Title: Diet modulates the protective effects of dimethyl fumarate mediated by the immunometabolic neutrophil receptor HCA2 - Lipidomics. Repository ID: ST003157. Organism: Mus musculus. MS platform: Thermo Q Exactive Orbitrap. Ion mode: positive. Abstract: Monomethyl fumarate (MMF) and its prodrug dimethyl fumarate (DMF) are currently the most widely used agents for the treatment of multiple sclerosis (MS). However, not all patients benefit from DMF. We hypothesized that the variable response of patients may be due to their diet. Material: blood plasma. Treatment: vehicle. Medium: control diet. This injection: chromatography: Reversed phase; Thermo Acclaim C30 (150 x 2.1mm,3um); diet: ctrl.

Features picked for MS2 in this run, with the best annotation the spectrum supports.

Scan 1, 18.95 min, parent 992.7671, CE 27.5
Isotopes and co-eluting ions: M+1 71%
m/z 69.070: 0.224 C5H9+, 79.054: 0.621 C6H7+, 81.070: 1.000 C6H9+, 83.086: 0.188 C6H11+, 91.055: 0.812 C7H7+, 91.952: 0.287, 93.070: 0.677 C7H9+, 95.086: 0.830 C7H11+, 105.070: 0.422 C8H9+, 107.086: 0.519 C8H11+, 109.102: 0.378 C8H13+, 117.070: 0.532 C9H9+, 119.086: 0.514 C9H11+, 121.101: 0.389 C9H13+, 123.117: 0.254 C9H15+, 129.070: 0.187 C10H9+, 131.086: 0.520 C10H11+, 133.102: 0.407 C10H13+, 135.117: 0.267 C10H15+, 143.086: 0.181 C11H11+, 145.102: 0.347 C11H13+, 147.117: 0.364 C11H15+, 159.117: 0.256 C12H15+, 161.133: 0.224 C12H17+, 171.117: 0.183 C13H15+, 173.133: 0.195 C13H17+, 201.165: 0.196 C15H21+, 647.506: 0.623 C43H67O4+.
ID: Ion C65H102NO6+, likely [M+NH4]+ of C65H98O6; structure open. Class: Glycerolipids. (p = 0.99)

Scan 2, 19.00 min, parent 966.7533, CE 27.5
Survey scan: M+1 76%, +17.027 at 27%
m/z 67.055: 0.642 C5H7+, 69.070: 0.364 C5H9+, 79.055: 1.000 C6H7+, 81.071: 0.915 C6H9+, 83.086: 0.330 C6H11+, 91.055: 0.888 C7H7+, 91.949: 0.397, 91.954: 0.624, 93.071: 0.596 C7H9+, 95.086: 0.540 C7H11+, 105.071: 0.705 C8H9+, 107.086: 0.380 C8H11+, 109.102: 0.400 C8H13+, 117.071: 0.557 C9H9+, 119.087: 0.682 C9H11+, 121.102: 0.842 C9H13+, 131.086: 0.955 C10H11+, 133.102: 0.377 C10H13+, 143.086: 0.442 C11H11+, 157.102: 0.315 C12H13+, 193.978: 0.312, 203.182: 0.355, 291.761: 0.328, 759.613: 0.399 C54H79O2+, 926.107: 0.388.
ID: Ion C63H100NO6+, likely [M+NH4]+ of C63H96O6; structure open. Class: Glycerolipids. (p = 0.92)

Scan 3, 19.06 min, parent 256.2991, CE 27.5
m/z 60.081: 0.013 C3H10N+, 91.950: 0.009, 256.301: 1.000 C17H38N+ precursor.
ID: [M]+ of C17H38N: Trimethyltetradecylammonium, CCCCCCCCCCCCCC[N+](C)(C)C, or an isomer much like it. Class: Organonitrogen compounds. (p = 0.92).
Structure candidates for C17H38N [M]+, most likely first: Trimethyltetradecylammonium, CCCCCCCCCCCCCC[N+](C)(C)C, p=0.92; not listed, p=0.08

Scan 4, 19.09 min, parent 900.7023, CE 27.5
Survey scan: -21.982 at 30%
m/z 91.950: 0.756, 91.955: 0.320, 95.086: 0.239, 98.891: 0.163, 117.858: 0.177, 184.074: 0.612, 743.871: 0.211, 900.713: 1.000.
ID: No annotation.

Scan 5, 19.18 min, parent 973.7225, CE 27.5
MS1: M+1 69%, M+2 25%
m/z 69.070: 0.025 C5H9+, 79.055: 0.061 C6H7+, 81.070: 0.086 C6H9+, 91.055: 0.070 C7H7+, 91.953: 0.067, 93.071: 0.057 C7H9+, 95.086: 0.082 C7H11+, 105.071: 0.052 C8H9+, 107.087: 0.033 C8H11+, 109.102: 0.028 C8H13+, 117.071: 0.029 C9H9+, 119.086: 0.045 C9H11+, 121.102: 0.039 C9H13+, 131.087: 0.038 C10H11+, 133.102: 0.033 C10H13+, 203.182: 0.038 C15H23+, 327.234: 0.032 C22H31O2+, 337.277: 0.064 C21H37O3+, 351.232: 0.095, 359.215: 0.023, 579.667: 0.024, 623.507: 0.057, 645.489: 0.313, 647.509: 0.070 C43H67O4+, 669.486: 0.313, 671.503: 0.042, 693.487: 0.151, 973.729: 1.000 C63H98NaO6+ precursor.
ID: Ion C63H98NaO6+, likely [M+Na]+ of C63H98O6; structure open. Class: Glycerolipids. (p = 0.94)

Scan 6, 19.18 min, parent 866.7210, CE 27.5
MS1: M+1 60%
m/z 67.055: 0.302 C5H7+, 69.070: 0.205 C5H9+, 71.086: 0.266 C5H11+, 79.055: 0.183 C6H7+, 81.070: 0.490 C6H9+, 83.086: 0.300 C6H11+, 85.101: 0.194 C6H13+, 91.055: 0.129 C7H7+, 91.954: 0.120, 93.070: 0.235 C7H9+, 95.086: 0.675 C7H11+, 97.102: 0.204 C7H13+, 105.070: 0.129 C8H9+, 107.086: 0.148 C8H11+, 109.102: 0.419 C8H13+, 111.117: 0.109 C8H15+, 117.070: 0.111 C9H9+, 119.086: 0.143 C9H11+, 121.102: 0.243 C9H13+, 123.117: 0.189 C9H15+, 131.086: 0.162 C10H11+, 135.117: 0.207 C10H15+, 137.133: 0.132 C10H17+, 149.133: 0.117 C11H17+, 159.117: 0.130 C12H15+, 211.206: 0.122 C14H27O+, 521.458: 1.000 C33H61O4+, 595.472: 0.116 C39H63O4+.
ID: Level 3: TG 52:7 | C55H92O6 | [M+NH4]+.

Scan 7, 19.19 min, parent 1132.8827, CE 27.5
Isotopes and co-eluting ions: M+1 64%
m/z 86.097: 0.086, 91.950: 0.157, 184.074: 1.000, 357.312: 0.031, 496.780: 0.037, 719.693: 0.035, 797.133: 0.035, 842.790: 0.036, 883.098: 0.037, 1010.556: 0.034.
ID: Unassigned.

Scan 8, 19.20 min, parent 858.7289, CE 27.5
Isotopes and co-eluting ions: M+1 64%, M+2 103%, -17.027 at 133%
m/z 67.010: 0.035, 83.003: 0.036, 91.950: 0.250, 95.086: 0.046 C7H11+, 184.074: 1.000 C5H15NO4P+, 235.030: 0.036, 261.222: 0.065 C18H29O+, 262.226: 0.038, 309.672: 0.041.
ID: Lipid: PC O-42:1 (C50H100NO7P, [M+H]+). Sum composition; the individual chains are not resolved.

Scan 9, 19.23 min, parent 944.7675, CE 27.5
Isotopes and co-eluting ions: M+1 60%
m/z 67.055: 0.729 C5H7+, 69.070: 0.258 C5H9+, 79.054: 0.469 C6H7+, 81.070: 1.000 C6H9+, 91.054: 0.441 C7H7+, 93.070: 0.682 C7H9+, 95.086: 0.805 C7H11+, 105.070: 0.416 C8H9+, 107.086: 0.521 C8H11+, 109.101: 0.417 C8H13+, 117.070: 0.263 C9H9+, 119.086: 0.474 C9H11+, 121.102: 0.502 C9H13+, 123.117: 0.226 C9H15+, 131.086: 0.393 C10H11+, 133.102: 0.474 C10H13+, 135.117: 0.354 C10H15+, 145.102: 0.257 C11H13+, 147.117: 0.311 C11H15+, 159.117: 0.232 C12H15+, 161.133: 0.273 C12H17+, 173.133: 0.200 C13H17+, 201.164: 0.191 C15H21+, 337.276: 0.266 C21H37O3+, 597.488: 0.171 C39H65O4+, 623.507: 0.341 C41H67O4+, 625.519: 0.214 C41H69O4+, 647.505: 0.185 C43H67O4+.
ID: triacylglycerol; TG 58:10; C61H98O6; [M+NH4]+.

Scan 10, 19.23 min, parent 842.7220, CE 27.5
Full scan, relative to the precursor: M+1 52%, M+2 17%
m/z 67.055: 0.591 C5H7+, 69.070: 0.270 C5H9+, 71.086: 0.274 C5H11+, 79.055: 0.205 C6H7+, 81.070: 0.921 C6H9+, 83.086: 0.274 C6H11+, 85.102: 0.202 C6H13+, 93.070: 0.438 C7H9+, 95.086: 0.959 C7H11+, 97.101: 0.263 C7H13+, 107.086: 0.267 C8H11+, 109.102: 0.566 C8H13+, 121.102: 0.564 C9H13+, 123.117: 0.416 C9H15+, 133.102: 0.237 C10H13+, 135.117: 0.334 C10H15+, 137.133: 0.183 C10H17+, 149.133: 0.260 C11H17+, 163.149: 0.166 C12H19+, 211.207: 0.223 C14H27O+, 261.222: 0.349 C18H29O+, 263.237: 0.227 C18H31O+, 285.243: 0.178 C17H33O3+, 337.274: 0.192 C21H37O3+, 545.460: 0.740 C35H61O4+, 547.474: 1.000 C35H63O4+, 571.475: 0.185 C37H63O4+, 597.490: 0.644 C39H65O4+.
ID: Level 3: TG 50:5 | C53H92O6 | [M+NH4]+. Only the total of carbons and double bonds is known.

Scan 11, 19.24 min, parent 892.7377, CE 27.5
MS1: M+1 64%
m/z 67.055: 0.512 C5H7+, 69.070: 0.196 C5H9+, 71.086: 0.298 C5H11+, 79.054: 0.248 C6H7+, 81.070: 0.744 C6H9+, 83.086: 0.212 C6H11+, 85.101: 0.215 C6H13+, 91.055: 0.258 C7H7+, 91.955: 0.133, 93.070: 0.237 C7H9+, 95.086: 0.776 C7H11+, 97.102: 0.162 C7H13+, 105.070: 0.141 C8H9+, 107.086: 0.162 C8H11+, 109.102: 0.428 C8H13+, 119.086: 0.219 C9H11+, 121.102: 0.209 C9H13+, 123.117: 0.262 C9H15+, 131.086: 0.175 C10H11+, 133.101: 0.166 C10H13+, 135.118: 0.173 C10H15+, 137.133: 0.143 C10H17+, 161.133: 0.138 C12H17+, 211.206: 0.166 C14H27O+, 285.244: 0.145 C17H33O3+, 547.474: 1.000 C35H63O4+, 595.470: 0.131 C39H63O4+, 647.503: 0.172 C43H67O4+.
ID: Level 3: TG 54:8 | C57H94O6 | [M+NH4]+. Only the total of carbons and double bonds is known.

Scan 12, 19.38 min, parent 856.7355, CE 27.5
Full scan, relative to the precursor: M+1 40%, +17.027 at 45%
m/z 67.055: 0.491 C5H7+, 69.070: 0.239 C5H9+, 71.086: 0.177 C5H11+, 79.055: 0.125 C6H7+, 81.070: 0.670 C6H9+, 83.086: 0.241 C6H11+, 85.101: 0.107 C6H13+, 91.951: 0.383, 93.070: 0.176 C7H9+, 95.086: 0.648 C7H11+, 97.102: 0.220 C7H13+, 107.086: 0.160 C8H11+, 109.102: 0.377 C8H13+, 121.102: 0.230 C9H13+, 123.118: 0.281 C9H15+, 135.117: 0.311 C10H15+, 149.134: 0.104 C11H17+, 163.149: 0.220 C12H19+, 184.075: 0.159, 237.222: 0.102 C16H29O+, 261.223: 0.125 C18H29O+, 263.237: 0.145 C18H31O+, 559.473: 1.000 C36H63O4+, 561.485: 0.152 C36H65O4+, 573.487: 0.244 C37H65O4+, 585.487: 0.282 C38H65O4+, 597.489: 0.136 C39H65O4+, 599.503: 0.357 C39H67O4+.
ID: [M+NH4]+ of TG 51:5, C54H94O6 (rule-based lipid annotation).

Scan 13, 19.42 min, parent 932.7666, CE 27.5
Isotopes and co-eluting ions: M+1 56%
m/z 67.055: 0.524 C5H7+, 69.070: 0.244 C5H9+, 79.054: 0.161 C6H7+, 81.070: 0.643 C6H9+, 83.086: 0.235 C6H11+, 91.054: 0.330 C7H7+, 91.952: 1.000, 93.070: 0.296 C7H9+, 95.086: 0.730 C7H11+, 97.101: 0.152 C7H13+, 105.071: 0.229 C8H9+, 107.086: 0.281 C8H11+, 109.102: 0.352 C8H13+, 119.086: 0.218 C9H11+, 121.101: 0.297 C9H13+, 123.118: 0.134 C9H15+, 129.071: 0.128 C10H9+, 131.086: 0.171 C10H11+, 133.102: 0.263 C10H13+, 135.118: 0.199 C10H15+, 143.086: 0.125 C11H11+, 145.101: 0.142 C11H13+, 149.134: 0.161 C11H17+, 161.133: 0.189 C12H17+, 201.164: 0.203 C15H21+, 337.274: 0.182 C21H37O3+, 599.506: 0.385 C39H67O4+, 635.502: 0.340 C42H67O4+.
ID: triacylglycerol; TG 57:9; C60H98O6; [M+NH4]+.

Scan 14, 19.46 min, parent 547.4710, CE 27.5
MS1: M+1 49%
m/z 52.023: 0.126, 55.055: 0.299 C4H7+, 57.071: 0.492 C4H9+, 67.055: 0.621 C5H7+, 69.071: 0.615 C5H9+, 71.086: 0.344 C5H11+, 79.054: 0.197 C6H7+, 81.070: 0.804 C6H9+, 83.086: 0.504 C6H11+, 91.949: 0.536, 93.071: 0.248 C7H9+, 95.086: 1.000 C7H11+, 97.102: 0.541 C7H13+, 107.086: 0.276 C8H11+, 109.102: 0.533 C8H13+, 111.118: 0.145 C8H15+, 121.102: 0.426 C9H13+, 123.118: 0.436 C9H15+, 135.118: 0.459 C10H15+, 137.958: 0.156, 139.113: 0.153 C9H15O+, 237.223: 0.228 C16H29O+, 334.988: 0.155, 415.921: 0.161, 478.567: 0.158, 535.335: 0.182, 547.473: 0.565 C35H63O4+ precursor.
ID: Ion C35H63O4+, likely [M+H-H2O]+ of C35H64O5; structure open. Class: Glycerolipids. (p = 0.92)

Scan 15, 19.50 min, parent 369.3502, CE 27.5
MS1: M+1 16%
m/z 57.070: 0.053 C4H9+, 81.070: 0.127 C6H9+, 83.086: 0.067 C6H11+, 95.086: 0.153 C7H11+, 97.102: 0.052 C7H13+, 107.086: 0.051 C8H11+, 109.102: 0.154 C8H13+, 111.118: 0.051 C8H15+, 119.086: 0.047 C9H11+, 121.101: 0.072 C9H13+, 123.117: 0.074 C9H15+, 133.102: 0.075 C10H13+, 135.117: 0.192 C10H15+, 147.117: 0.312 C11H15+, 149.133: 0.107 C11H17+, 161.133: 0.223 C12H17+, 163.149: 0.050 C12H19+, 175.149: 0.120 C13H19+, 189.164: 0.065 C14H21+, 201.165: 0.047 C15H21+, 203.180: 0.064 C15H23+, 215.180: 0.095 C16H23+, 217.196: 0.047 C16H25+, 229.196: 0.052 C17H25+, 243.212: 0.078 C18H27+, 257.227: 0.069 C19H29+, 259.242: 0.078 C19H31+, 369.353: 1.000 C27H45+ precursor.
ID: The ion is C27H45+. Class: Steroids and steroid derivatives. (p = 1.00)

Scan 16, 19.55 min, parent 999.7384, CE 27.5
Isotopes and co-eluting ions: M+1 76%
m/z 79.055: 0.060 C6H7+, 81.070: 0.083 C6H9+, 83.086: 0.037 C6H11+, 91.055: 0.071 C7H7+, 91.949: 0.047, 91.955: 0.027, 93.070: 0.079 C7H9+, 95.086: 0.074 C7H11+, 105.071: 0.056 C8H9+, 107.086: 0.024, 109.102: 0.024 C8H13+, 111.083: 0.066, 117.071: 0.048 C9H9+, 119.087: 0.054 C9H11+, 121.102: 0.046 C9H13+, 129.071: 0.025 C10H9+, 131.086: 0.056 C10H11+, 133.102: 0.037 C10H13+, 135.118: 0.040 C10H15+, 145.102: 0.031 C11H13+, 159.118: 0.025 C12H15+, 265.255: 0.025 C18H33O+, 351.230: 0.158 C22H32NaO2+, 649.523: 0.212, 671.503: 0.598, 695.511: 0.046 C47H67O4+, 717.489: 0.170, 999.745: 1.000 C65H100NaO6+ precursor.
ID: Ion C65H100NaO6+, likely [M+Na]+ of C65H100O6; structure open. Class: Glycerolipids. (p = 0.93)

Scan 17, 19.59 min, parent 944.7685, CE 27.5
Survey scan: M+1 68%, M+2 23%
m/z 67.055: 0.525 C5H7+, 69.070: 0.279 C5H9+, 79.054: 0.533 C6H7+, 81.070: 1.000 C6H9+, 83.086: 0.352 C6H11+, 91.055: 0.487 C7H7+, 91.951: 0.308, 93.070: 0.618 C7H9+, 95.086: 0.824 C7H11+, 97.101: 0.211 C7H13+, 105.070: 0.344 C8H9+, 107.086: 0.357 C8H11+, 109.102: 0.561 C8H13+, 117.070: 0.216 C9H9+, 119.086: 0.516 C9H11+, 121.102: 0.603 C9H13+, 123.118: 0.216 C9H15+, 131.086: 0.341 C10H11+, 133.102: 0.401 C10H13+, 135.117: 0.437 C10H15+, 145.101: 0.224 C11H13+, 147.117: 0.244 C11H15+, 159.117: 0.191 C12H15+, 175.149: 0.186 C13H19+, 201.165: 0.208 C15H21+, 203.180: 0.236 C15H23+, 339.291: 0.470 C21H39O3+, 599.505: 0.538 C39H67O4+.
ID: Ion C61H102NO6+, likely [M+NH4]+ of C61H98O6; structure open. (p = 0.96)

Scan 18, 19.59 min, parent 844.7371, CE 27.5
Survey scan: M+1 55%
m/z 67.055: 0.178 C5H7+, 69.070: 0.142 C5H9+, 79.055: 0.038, 81.070: 0.356 C6H9+, 83.086: 0.167 C6H11+, 91.953: 0.044, 93.070: 0.068 C7H9+, 95.086: 0.342 C7H11+, 97.101: 0.154 C7H13+, 107.086: 0.068 C8H11+, 109.102: 0.162 C8H13+, 111.117: 0.076 C8H15+, 121.102: 0.205 C9H13+, 123.117: 0.149 C9H15+, 135.117: 0.187 C10H15+, 137.133: 0.101 C10H17+, 149.133: 0.091 C11H17+, 151.149: 0.036, 161.134: 0.040, 163.148: 0.068 C12H19+, 175.149: 0.037, 219.212: 0.093 C16H27+, 237.222: 0.188 C16H29O+, 245.228: 0.037, 263.238: 0.098 C18H31O+, 311.259: 0.054 C19H35O3+, 547.474: 0.500 C35H63O4+, 573.489: 1.000 C37H65O4+.
ID: [M+NH4]+ of TG 50:4, C53H94O6 (rule-based lipid annotation).

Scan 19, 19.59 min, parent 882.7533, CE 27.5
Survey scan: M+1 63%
m/z 67.055: 0.579 C5H7+, 69.070: 0.304 C5H9+, 79.054: 0.184 C6H7+, 81.070: 0.961 C6H9+, 83.086: 0.280 C6H11+, 93.070: 0.338 C7H9+, 95.086: 0.833 C7H11+, 97.101: 0.189 C7H13+, 107.086: 0.256 C8H11+, 109.102: 0.527 C8H13+, 111.117: 0.119 C8H15+, 119.086: 0.152 C9H11+, 121.102: 0.452 C9H13+, 123.117: 0.281 C9H15+, 133.101: 0.201 C10H13+, 135.117: 0.393 C10H15+, 137.133: 0.139 C10H17+, 147.117: 0.163 C11H15+, 149.133: 0.233 C11H17+, 161.133: 0.203 C12H17+, 175.149: 0.148 C13H19+, 251.237: 0.138 C17H31O+, 261.223: 0.189 C18H29O+, 263.238: 0.234 C18H31O+, 585.490: 1.000 C38H65O4+, 587.505: 0.601 C38H67O4+, 597.489: 0.443 C39H65O4+, 599.506: 0.340 C39H67O4+.
ID: triacylglycerol; TG 53:6; C56H96O6; [M+NH4]+.

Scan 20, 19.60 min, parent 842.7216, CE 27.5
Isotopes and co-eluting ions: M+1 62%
m/z 67.055: 0.283 C5H7+, 69.070: 0.189 C5H9+, 71.086: 0.202 C5H11+, 79.054: 0.110 C6H7+, 81.070: 0.562 C6H9+, 83.086: 0.197 C6H11+, 85.102: 0.162 C6H13+, 91.951: 0.110, 93.070: 0.176 C7H9+, 95.086: 0.540 C7H11+, 97.102: 0.159 C7H13+, 107.086: 0.132 C8H11+, 109.102: 0.366 C8H13+, 119.086: 0.104 C9H11+, 121.102: 0.212 C9H13+, 123.117: 0.279 C9H15+, 133.102: 0.118 C10H13+, 135.117: 0.149 C10H15+, 137.133: 0.092 C10H17+, 149.133: 0.091 C11H17+, 215.181: 0.086 C16H23+, 233.190: 0.200 C16H25O+, 239.236: 0.147 C16H31O+, 263.239: 0.089 C18H31O+, 313.275: 0.160 C19H37O3+, 545.458: 0.252 C35H61O4+, 569.457: 0.312 C37H61O4+, 575.505: 1.000 C37H67O4+.
ID: triacylglycerol; TG 50:5; C53H92O6; [M+NH4]+. Only the total of carbons and double bonds is known.

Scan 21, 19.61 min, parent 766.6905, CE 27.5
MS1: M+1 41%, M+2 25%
m/z 57.070: 0.467 C4H9+, 59.013: 0.141 C2H3O2+, 67.055: 0.244 C5H7+, 69.070: 0.254 C5H9+, 71.086: 0.577 C5H11+, 81.070: 0.554 C6H9+, 83.086: 0.397 C6H11+, 85.101: 0.344 C6H13+, 91.952: 0.779, 95.086: 0.695 C7H11+, 97.101: 0.291 C7H13+, 109.102: 0.288 C8H13+, 121.101: 0.268 C9H13+, 123.117: 0.459 C9H15+, 135.116: 0.186 C10H15+, 211.206: 0.361 C14H27O+, 259.896: 0.174, 285.242: 0.260 C17H33O3+, 313.272: 0.194, 343.999: 0.193, 467.410: 0.635 C29H55O4+, 493.426: 0.962 C31H57O4+, 495.443: 1.000 C31H59O4+, 521.458: 0.761 C33H61O4+, 523.470: 0.418 C33H63O4+, 549.486: 0.228 C35H65O4+, 577.516: 0.464, 754.186: 0.180.
ID: Level 3: TG 44:1 | C47H88O6 | [M+NH4]+.

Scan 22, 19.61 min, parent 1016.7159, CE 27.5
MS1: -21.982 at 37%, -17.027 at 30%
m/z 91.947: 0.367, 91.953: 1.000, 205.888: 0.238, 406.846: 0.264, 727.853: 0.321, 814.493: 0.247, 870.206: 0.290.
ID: Unknown.
